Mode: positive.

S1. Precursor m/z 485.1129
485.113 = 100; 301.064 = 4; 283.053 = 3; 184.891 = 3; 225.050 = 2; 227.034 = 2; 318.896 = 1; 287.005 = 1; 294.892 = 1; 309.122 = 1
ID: Composition C23H21F3N2NaO3S+; not identified further. Another ion of the same compound would help confirm this. tR 410 s.

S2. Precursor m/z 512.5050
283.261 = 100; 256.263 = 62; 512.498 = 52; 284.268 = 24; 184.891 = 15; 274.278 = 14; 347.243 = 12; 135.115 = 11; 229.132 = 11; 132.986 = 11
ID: Unknown. tR 406 s.

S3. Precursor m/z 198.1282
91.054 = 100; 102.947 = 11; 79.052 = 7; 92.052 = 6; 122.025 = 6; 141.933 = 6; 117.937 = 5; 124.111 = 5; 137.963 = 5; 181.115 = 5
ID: Composition C14H16N+; not identified further. tR 420 s.
Peak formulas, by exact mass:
- 91.054 C7H7+

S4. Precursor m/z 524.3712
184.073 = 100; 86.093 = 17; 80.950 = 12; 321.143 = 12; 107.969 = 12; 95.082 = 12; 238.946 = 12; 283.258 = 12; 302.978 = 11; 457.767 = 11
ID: lysophosphatidylcholine; LPC 18:0; C26H54NO7P; [M+H]+. The spectrum gives chain length, not branching or attachment site. tR 397 s.
Peak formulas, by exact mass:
- 184.073 C5H15NO4P+

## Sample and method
Acquired on: maXis
Run type: blank
Method: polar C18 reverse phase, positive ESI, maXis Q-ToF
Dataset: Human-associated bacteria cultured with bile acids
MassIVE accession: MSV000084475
